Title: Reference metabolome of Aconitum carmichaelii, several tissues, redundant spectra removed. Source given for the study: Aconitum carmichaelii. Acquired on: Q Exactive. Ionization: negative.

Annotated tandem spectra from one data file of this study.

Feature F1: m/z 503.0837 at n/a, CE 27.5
- 109.0296 | 100 "C6H5O2-";
- 59.0138 | 75 "C2H3O2-";
- 267.0663 | 66 "C16H11O4-";
- 327.0878 | 65 "C18H15O6- loss of C5H4O7";
- 89.0245 | 58 "C3H5O3-";
- 71.0139 | 49 "C3H3O2-";
- 158.0374 | 48 "C10H6O2-•";
- 283.0978 | 44 "C17H15O4-";
- 173.0609 | 42 "C11H9O2-";
- 159.0453 | 41 "C10H7O2-"
Call: Ion formula C23H19O13-; adduct and structure open. (p = 0.99)

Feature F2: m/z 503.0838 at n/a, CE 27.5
- 241.0145 | 100;
- 270.0172 | 91;
- 298.0121 | 73;
- 242.0222 | 69;
- 503.0833 | 61 "C23H19O13- precursor";
- 299.0197 | 49;
- 271.0247 | 43;
- 59.0139 | 23 "C2H3O2-";
- 245.0090 | 19;
- 214.0274 | 16
Call: Ion formula C23H19O13-; adduct and structure open. (p = 0.99)

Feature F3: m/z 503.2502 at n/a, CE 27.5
- 59.0139 | 100 "C2H3O2-";
- 503.2525 | 85 "C24H39O11- precursor";
- 71.0139 | 82 "C3H3O2-";
- 89.0246 | 72 "C3H5O3-";
- 101.0246 | 52 "C4H5O3-";
- 371.2078 | 35 "C19H31O7- loss of C5H8O4";
- 149.0457 | 32 "C5H9O5-";
- 85.0296 | 26 "C4H5O2-";
- 113.0247 | 24 "C5H5O3-";
- 131.0353 | 23 "C5H7O4-"
Call: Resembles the [M-H]- spectrum of a known compound (CC1(C)C2CC=C(COC3OC(COC4OCC(O)(CO)C4O)C(O)C(O)C3O)C1C2, m/z 445.2079); the precursor differs by +C3H6O. That gives C24H40O11 ([M-H]-). The link is tentative.

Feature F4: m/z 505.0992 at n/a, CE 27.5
- 300.0276 | 100 "C15H8O7-•";
- 271.0249 | 82;
- 505.0993 | 76 "C23H21O13- precursor";
- 301.0350 | 39 "C15H9O7-";
- 255.0298 | 25;
- 243.0299 | 18 "C13H7O5-";
- 151.0038 | 10;
- 272.0300 | 5;
- 178.9986 | 5;
- 254.0224 | 5
Call: [M-H]- of Quercetin-3-O-glucosyl-6''-acetate (C23H22O13); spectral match. CC(=O)OCC1OC(Oc2c(-c3ccc(O)c(O)c3)oc3cc(O)cc(O)c3c2=O)C(O)C(O)C1O A positional isomer or stereoisomer could give the same spectrum. (Phenylpropanoids and polyketides > Flavonoids)

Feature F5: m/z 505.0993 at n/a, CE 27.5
- 300.0277 | 100 "C15H8O7-•";
- 271.0250 | 60;
- 505.0994 | 33 "C23H21O13- precursor";
- 255.0300 | 28;
- 301.0346 | 21 "C15H9O7-";
- 243.0301 | 11 "C13H7O5-";
- 151.0039 | 6;
- 299.0200 | 4
Call: Level 2: Quercetin-3-O-glucosyl-6''-acetate | C23H22O13 | [M-H]- | CC(=O)OCC1OC(Oc2c(-c3ccc(O)c(O)c3)oc3cc(O)cc(O)c3c2=O)C(O)C(O)C1O A positional isomer or stereoisomer could give the same spectrum. Compound class: Phenylpropanoids and polyketides > Flavonoids.

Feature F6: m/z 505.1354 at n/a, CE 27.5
- 255.1028 | 100 "C16H15O3-";
- 505.1359 | 48 "C24H25O12- precursor";
- 227.0715 | 20 "C14H11O3-";
- 109.0297 | 19 "C6H5O2-";
- 226.0638 | 13 "C14H10O3-•";
- 108.0219 | 10 "C6H4O2-•";
- 253.0871 | 8 "C16H13O3-";
- 122.0375 | 7;
- 256.1068 | 6;
- 299.0926 | 5 "C17H15O5-"
Call: Ion C24H25O12-, likely [M-H]- of C24H26O12; structure open. (p = 0.99)

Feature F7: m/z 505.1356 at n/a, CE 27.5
- 255.1028 | 100 "C16H15O3-";
- 505.1358 | 48 "C24H25O12- precursor";
- 253.0876 | 38 "C16H13O3-";
- 160.0406 | 35;
- 109.0296 | 17 "C6H5O2-";
- 226.0635 | 17 "C14H10O3-•";
- 227.0715 | 14 "C14H11O3-";
- 343.0826 | 13 "C18H15O7- loss of C6H10O5";
- 71.0139 | 11 "C3H3O2-";
- 59.0138 | 11 "C2H3O2-"
Call: Ion C24H25O12-, likely [M-H]- of C24H26O12; structure open. (p = 0.97)

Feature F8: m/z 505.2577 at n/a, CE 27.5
- 277.2176 | 100 "C18H29O2-";
- 505.2581 | 33 "C24H42O9P- precursor";
- 152.9961 | 20 "C3H6O5P-";
- 78.9591 | 13 "O3P-"
Call: lysophosphatidylglycerol; LPG 18:3; C24H43O9P; [M-H]-.

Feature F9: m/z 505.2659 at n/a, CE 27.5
- 505.2658 | 100 "C24H41O11- precursor";
- 373.2232 | 42 "C19H33O7- loss of C5H8O4";
- 71.0139 | 42 "C3H3O2-";
- 101.0245 | 41 "C4H5O3-";
- 59.0139 | 34 "C2H3O2-";
- 85.0296 | 23 "C4H5O2-";
- 73.0295 | 23 "C3H5O2-";
- 113.0246 | 18 "C5H5O3-";
- 161.0457 | 18 "C6H9O5-";
- 89.0245 | 13 "C3H5O3-"
Call: Ion C24H41O11-, likely [M-H]- of C24H42O11; structure open. (p = 0.98)

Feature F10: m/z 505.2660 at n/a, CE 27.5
- 505.2658 | 100 "C24H41O11- precursor";
- 59.0139 | 82 "C2H3O2-";
- 71.0139 | 81 "C3H3O2-";
- 101.0245 | 63 "C4H5O3-";
- 373.2234 | 62 "C19H33O7- loss of C5H8O4";
- 89.0245 | 41 "C3H5O3-";
- 85.0296 | 30 "C4H5O2-";
- 113.0246 | 24 "C5H5O3-";
- 73.0295 | 23 "C3H5O2-";
- 131.0352 | 23 "C5H7O4-"
Call: Ion formula C24H41O11-; adduct and structure open. (p = 1.00)

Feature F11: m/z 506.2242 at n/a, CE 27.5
- 59.0138 | 100 "C2H3O2-";
- 152.0353 | 34 "C7H6NO3-";
- 71.0139 | 24 "C3H3O2-";
- 89.0245 | 24 "C3H5O3-";
- 61.9883 | 22;
- 463.2172 | 21 "C21H35O11- loss of HNCO";
- 101.0244 | 19 "C4H5O3-";
- 149.0455 | 15 "C5H9O5-";
- 73.0295 | 11 "C3H5O2-";
- 113.0247 | 10 "C5H5O3-"
Call: Ion formula probably C22H36NO12-. (p = 0.76)

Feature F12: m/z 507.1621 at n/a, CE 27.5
- 345.1092 | 100 "C17H17N2O6- loss of C6H10O5";
- 133.0535 | 25 "C8H7NO-•";
- 132.0457 | 22 "C8H6NO-";
- 257.1298 | 19 "C15H17N2O2-";
- 301.1194 | 9 "C16H17N2O4-";
- 283.1087 | 9 "C16H15N2O3-";
- 507.1659 | 8 "C23H27N2O11- precursor";
- 59.0139 | 7 "C2H3O2-";
- 124.0769 | 7 "C7H10NO-";
- 177.0432 | 5
Call: Ion C23H27N2O11-, likely [M-H]- of C23H28N2O11; structure open. (p = 0.96)

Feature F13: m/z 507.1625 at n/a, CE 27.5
- 345.1095 | 100 "C17H17N2O6- loss of C6H10O5";
- 133.0535 | 24 "C8H7NO-•";
- 132.0457 | 23 "C8H6NO-";
- 257.1299 | 19 "C15H17N2O2-";
- 283.1092 | 9 "C16H15N2O3-";
- 301.1197 | 9 "C16H17N2O4-";
- 124.0769 | 7 "C7H10NO-";
- 59.0139 | 7 "C2H3O2-";
- 177.0432 | 6;
- 165.0432 | 5
Call: Ion C23H27N2O11-, likely [M-H]- of C23H28N2O11; structure open. (p = 0.96)

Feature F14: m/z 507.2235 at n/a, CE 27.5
- 59.0139 | 100 "C2H3O2-";
- 230.0949 | 75 "C14H14O3-•";
- 229.0870 | 56 "C14H13O3-";
- 410.1588 | 41 "C20H26O9-•";
- 201.0558 | 38 "C12H9O3-";
- 89.0245 | 29 "C3H5O3-";
- 71.0139 | 25 "C3H3O2-";
- 202.0636 | 21 "C12H10O3-•";
- 101.0245 | 19 "C4H5O3-";
- 201.0920 | 15 "C13H13O2-"
Call: Ion C26H35O10-, likely [M-H]- of C26H36O10; structure open. (p = 0.99)

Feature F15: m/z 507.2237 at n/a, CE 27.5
- 59.0139 | 100 "C2H3O2-";
- 230.0949 | 71 "C14H14O3-•";
- 229.0871 | 48 "C14H13O3-";
- 410.1589 | 38 "C20H26O9-•";
- 201.0560 | 36 "C12H9O3-";
- 71.0139 | 27 "C3H3O2-";
- 89.0245 | 26 "C3H5O3-";
- 202.0639 | 19 "C12H10O3-•";
- 101.0245 | 18 "C4H5O3-";
- 187.0765 | 15 "C12H11O2-"
Call: Ion C26H35O10-, likely [M-H]- of C26H36O10; structure open. (p = 0.99)

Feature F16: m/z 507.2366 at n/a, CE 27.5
- 309.2074 | 100 "C18H29O4- loss of C6H11ClO5";
- 291.1968 | 32 "C18H27O3-";
- 59.0138 | 7 "C2H3O2-";
- 507.2415 | 6 "C24H40ClO9- precursor";
- 78.9589 | 5 "CClO2-";
- 230.0965 | 4;
- 197.0214 | 4
Call: Ion C24H40ClO9-, likely [M+Cl]- of C24H40O9; structure open. (p = 0.91)

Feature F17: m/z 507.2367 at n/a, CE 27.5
- 309.2074 | 100 "C18H29O4- loss of C6H11ClO5";
- 291.1979 | 25 "C18H27O3-";
- 61.9882 | 12;
- 310.2109 | 9;
- 59.0139 | 9 "C2H3O2-";
- 197.1181 | 8 "C11H17O3-";
- 101.0248 | 7 "C4H5O3-";
- 311.2237 | 6 "C18H31O4- loss of C6H9ClO5";
- 203.2356 | 5;
- 71.0142 | 5 "C3H3O2-"
Call: Ion formula C24H40ClO9-; adduct and structure open. (p = 0.98)

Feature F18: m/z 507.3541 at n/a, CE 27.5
- 507.3544 | 100 "C26H51O9- precursor";
- 71.0138 | 38 "C3H3O2-";
- 101.0245 | 34 "C4H5O3-";
- 59.0138 | 33 "C2H3O2-";
- 85.0296 | 27 "C4H5O2-";
- 73.0295 | 18 "C3H5O2-";
- 113.0246 | 16 "C5H5O3-";
- 161.0457 | 12 "C6H9O5-";
- 345.3008 | 9 "C20H41O4- loss of C6H10O5";
- 83.0139 | 9 "C4H3O2-"
Call: Ion formula C26H51O9-; adduct and structure open. (p = 0.99)

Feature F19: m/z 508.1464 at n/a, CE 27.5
- 346.0932 | 100 "C17H16NO7- loss of C6H10O5";
- 314.0672 | 50 "C16H12NO6- loss of C7H14O6";
- 345.0856 | 44 "C17H15NO7-•";
- 476.1197 | 33 "C22H22NO11- loss of CH4O";
- 313.0594 | 33 "C16H11NO6-•";
- 508.1476 | 31 "C23H26NO12- precursor";
- 298.0358 | 29 "C15H8NO6-";
- 195.0538 | 25 "C9H9NO4-•";
- 135.0090 | 22;
- 180.0302 | 19 "C8H6NO4-"
Call: Ion C23H26NO12-, likely [M-H]- of C23H27NO12; structure open. (p = 1.00)

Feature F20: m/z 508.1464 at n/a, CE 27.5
- 346.0932 | 100 "C17H16NO7- loss of C6H10O5";
- 314.0672 | 50 "C16H12NO6- loss of C7H14O6";
- 345.0856 | 44 "C17H15NO7-•";
- 476.1197 | 33 "C22H22NO11- loss of CH4O";
- 313.0594 | 33 "C16H11NO6-•";
- 508.1476 | 31 "C23H26NO12- precursor";
- 298.0358 | 29 "C15H8NO6-";
- 195.0538 | 25 "C9H9NO4-•";
- 135.0090 | 22;
- 180.0302 | 19 "C8H6NO4-"
Call: Ion C23H26NO12-, likely [M-H]- of C23H27NO12; structure open. (p = 1.00)

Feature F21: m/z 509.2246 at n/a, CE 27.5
- 59.0139 | 100 "C2H3O2-";
- 57.0346 | 65 "C3H5O-";
- 101.0246 | 61 "C4H5O3-";
- 99.0453 | 48 "C5H7O2-";
- 73.0296 | 46 "C3H5O2-";
- 71.0139 | 43 "C3H3O2-";
- 89.0246 | 37 "C3H5O3-";
- 509.2231 | 34 "C22H37O13- precursor";
- 179.0563 | 32 "C6H11O6-";
- 125.0247 | 29 "C6H5O3-"
Call: Ion C22H37O13-, likely [M-H]- of C22H38O13; structure open. (p = 0.99)

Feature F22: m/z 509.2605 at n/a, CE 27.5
- 87.0452 | 100 "C4H7O2-";
- 509.2603 | 27 "C23H41O12- precursor";
- 71.0138 | 11 "C3H3O2-";
- 101.0244 | 8 "C4H5O3-";
- 59.0138 | 8 "C2H3O2-";
- 73.0295 | 5 "C3H5O2-";
- 85.0295 | 5 "C4H5O2-";
- 377.2181 | 4;
- 421.2083 | 4
Call: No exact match. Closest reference: 1-Octen-3-yl primeveroside, C=CC(CCCCC)OC1OC(COC2OCC(O)C(O)C2O)C(O)C(O)C1O ([M+HCOO]- 467.2134), shifted by +42.0470 (+C3H6). Likely C22H40O10, observed as [M+HCOO]-. The scaffold is a hypothesis.

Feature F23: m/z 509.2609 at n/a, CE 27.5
- 87.0452 | 100 "C4H7O2-";
- 59.0139 | 20 "C2H3O2-";
- 71.0139 | 17 "C3H3O2-";
- 89.0246 | 11 "C3H5O3-";
- 509.2603 | 11 "C23H41O12- precursor";
- 101.0246 | 10 "C4H5O3-";
- 131.0352 | 6 "C5H7O4-";
- 85.0296 | 6 "C4H5O2-";
- 113.0246 | 5 "C5H5O3-";
- 73.0295 | 4 "C3H5O2-"
Call: Ion C23H41O12-, likely [M-H]- of C23H42O12; structure open. (p = 0.90)

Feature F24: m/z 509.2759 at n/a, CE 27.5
- 209.1185 | 100 "C12H17O3-";
- 509.2754 | 51 "C27H41O9- precursor";
- 207.1025 | 42 "C12H15O3-";
- 171.1029 | 27 "C9H15O3-";
- 225.1141 | 22 "C12H17O4-";
- 163.1130 | 21 "C11H15O-";
- 491.2667 | 21 "C27H39O8- loss of H2O";
- 109.0662 | 20 "C7H9O-";
- 473.2552 | 19 "C27H37O7- loss of 2 H2O";
- 227.1292 | 16 "C12H19O4-"
Call: Ion C27H41O9-, likely [M-H]- of C27H42O9; structure open. (p = 0.98)

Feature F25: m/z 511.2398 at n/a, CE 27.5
- 59.0139 | 100 "C2H3O2-";
- 89.0245 | 60 "C3H5O3-";
- 71.0138 | 59 "C3H3O2-";
- 101.0246 | 50 "C4H5O3-";
- 451.2197 | 39 "C20H35O11- loss of C2H4O2";
- 149.0457 | 37 "C5H9O5-";
- 270.0776 | 27;
- 435.1184 | 21;
- 73.0296 | 18 "C3H5O2-";
- 113.0247 | 18 "C5H5O3-"
Call: Ion formula C22H39O13-; adduct and structure open. (p = 1.00)

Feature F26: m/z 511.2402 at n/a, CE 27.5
- 59.0138 | 100 "C2H3O2-";
- 367.1974 | 75 "C16H31O9- loss of C6H8O4";
- 57.0345 | 66 "C3H5O-";
- 101.0245 | 47 "C4H5O3-";
- 89.0245 | 40 "C3H5O3-";
- 71.0139 | 39 "C3H3O2-";
- 99.0453 | 32 "C5H7O2-";
- 125.0246 | 24 "C6H5O3-";
- 349.1872 | 20 "C16H29O8- loss of C6H10O5";
- 73.0295 | 20 "C3H5O2-"
Call: Ion C22H39O13-, likely [M-H]- of C22H40O13; structure open. (p = 0.92)

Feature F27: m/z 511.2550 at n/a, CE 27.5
- 511.2551 | 100 "C26H39O10- precursor";
- 59.0138 | 23 "C2H3O2-";
- 71.0139 | 16 "C3H3O2-";
- 101.0245 | 14 "C4H5O3-";
- 89.0245 | 8 "C3H5O3-";
- 85.0296 | 6 "C4H5O2-";
- 113.0245 | 6 "C5H5O3-";
- 73.0295 | 6 "C3H5O2-";
- 119.0351 | 3 "C4H7O4-";
- 83.0140 | 2 "C4H3O2-"
Call: Ion C26H39O10-, likely [M-H]- of C26H40O10; structure open. (p = 0.99)

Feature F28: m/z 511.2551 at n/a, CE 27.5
- 511.2551 | 100 "C26H39O10- precursor";
- 71.0139 | 49 "C3H3O2-";
- 61.9883 | 31;
- 59.0138 | 25 "C2H3O2-";
- 101.0245 | 14 "C4H5O3-";
- 277.1811 | 9 "C17H25O3-";
- 85.0296 | 8 "C4H5O2-";
- 349.2018 | 8 "C20H29O5- loss of C6H10O5";
- 73.0295 | 7 "C3H5O2-";
- 113.0247 | 6 "C5H5O3-"
Call: Ion formula C26H39O10-; adduct and structure open. (p = 0.99)

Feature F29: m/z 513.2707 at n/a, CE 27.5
- 291.1970 | 100 "C18H27O3-";
- 59.0139 | 79 "C2H3O2-";
- 165.1288 | 15 "C11H17O-";
- 247.2071 | 8 "C17H27O-";
- 113.0246 | 7 "C5H5O3-";
- 273.1870 | 5 "C18H25O2-";
- 71.0138 | 5 "C3H3O2-";
- 333.2070 | 4 "C20H29O4- loss of C6H12O6"
Call: Ion formula C26H41O10-; adduct and structure open. (p = 0.99)

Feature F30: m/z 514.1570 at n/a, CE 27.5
- 334.0934 | 100 "C16H16NO7- loss of C6H12O6";
- 496.1468 | 88 "C22H26NO12- loss of H2O";
- 302.0674 | 76 "C15H12NO6-";
- 514.1569 | 55 "C22H28NO13- precursor";
- 287.0439 | 36 "C14H9NO6-•";
- 111.0454 | 31 "C6H7O2-";
- 222.0410 | 29 "C10H8NO5-";
- 207.0173 | 28 "C9H5NO5-•";
- 155.0350 | 17 "C7H7O4-";
- 319.0696 | 17 "C15H13NO7-•"
Call: Ion formula probably C22H28NO13-. (p = 0.60)

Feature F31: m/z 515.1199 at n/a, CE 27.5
- 323.0562 | 100 "C18H11O6- loss of C7H12O6";
- 191.0562 | 91 "C7H11O6-";
- 251.0714 | 47 "C16H11O3-";
- 253.0872 | 37 "C16H13O3-";
- 515.1196 | 37 "C25H23O12- precursor";
- 279.0665 | 31 "C17H11O4-";
- 61.9883 | 27;
- 85.0295 | 16 "C4H5O2-";
- 59.0138 | 15 "C2H3O2-";
- 93.0347 | 14 "C6H5O-"
Call: Ion formula C25H23O12-; adduct and structure open. (p = 0.99)

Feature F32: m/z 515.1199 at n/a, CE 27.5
- 323.0562 | 100 "C18H11O6- loss of C7H12O6";
- 191.0563 | 74 "C7H11O6-";
- 61.9883 | 61;
- 251.0715 | 44 "C16H11O3-";
- 279.0665 | 26 "C17H11O4-";
- 515.1194 | 23 "C25H23O12- precursor";
- 253.0875 | 15 "C16H13O3-";
- 93.0347 | 13 "C6H5O-";
- 85.0296 | 12 "C4H5O2-";
- 59.0138 | 10 "C2H3O2-"
Call: Ion formula C25H23O12-; adduct and structure open. (p = 0.99)

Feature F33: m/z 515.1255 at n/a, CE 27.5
- 341.1089 | 100 "C12H21O11- loss of C6H6O6";
- 59.0138 | 67 "C2H3O2-";
- 89.0245 | 45 "C3H5O3-";
- 71.0139 | 37 "C3H3O2-";
- 179.0561 | 26 "C6H11O6-";
- 142.9987 | 16 "C5H3O5-";
- 119.0351 | 16 "C4H7O4-";
- 101.0246 | 14 "C4H5O3-";
- 113.0247 | 10 "C5H5O3-";
- 85.0297 | 9 "C4H5O2-"
Call: Ion C18H27O17-, likely [M-H]- of C18H28O17; structure open. (p = 0.93)

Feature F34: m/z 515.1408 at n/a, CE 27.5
- 191.0563 | 100 "C7H11O6-";
- 161.0246 | 44 "C9H5O3-";
- 323.0774 | 40 "C15H15O8- loss of C7H12O6";
- 515.1398 | 25 "C22H27O14- precursor";
- 85.0296 | 10 "C4H5O2-";
- 135.0454 | 9 "C8H7O2-";
- 93.0347 | 8 "C6H5O-";
- 133.0296 | 7 "C8H5O2-";
- 179.0349 | 5 "C9H7O4-"
Call: Ion formula C22H27O14-; adduct and structure open. (p = 1.00)

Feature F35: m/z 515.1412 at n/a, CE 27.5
- 191.0563 | 100 "C7H11O6-";
- 161.0246 | 55 "C9H5O3-";
- 323.0775 | 42 "C15H15O8- loss of C7H12O6";
- 515.1409 | 33 "C22H27O14- precursor";
- 85.0295 | 11 "C4H5O2-";
- 133.0297 | 7 "C8H5O2-";
- 93.0347 | 5 "C6H5O-";
- 179.0351 | 5 "C9H7O4-"
Call: Ion formula C22H27O14-; adduct and structure open. (p = 1.00)

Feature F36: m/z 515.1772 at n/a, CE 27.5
- 121.0297 | 100 "C7H5O2-";
- 59.0139 | 4 "C2H3O2-"
Call: Ion formula probably C23H31O13-. (p = 0.79)

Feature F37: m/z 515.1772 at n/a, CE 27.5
- 121.0297 | 100 "C7H5O2-"
Call: Ion formula probably C23H31O13-. (p = 0.79)

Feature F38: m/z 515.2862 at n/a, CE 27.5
- 515.2866 | 100 "C26H43O10- precursor";
- 59.0139 | 47 "C2H3O2-";
- 71.0139 | 28 "C3H3O2-";
- 101.0245 | 21 "C4H5O3-";
- 89.0245 | 13 "C3H5O3-";
- 85.0296 | 11 "C4H5O2-";
- 113.0246 | 10 "C5H5O3-";
- 73.0296 | 6 "C3H5O2-";
- 119.0352 | 6 "C4H7O4-";
- 61.9884 | 4
Call: Ion C26H43O10-, likely [M-H]- of C26H44O10; structure open. (p = 0.98)
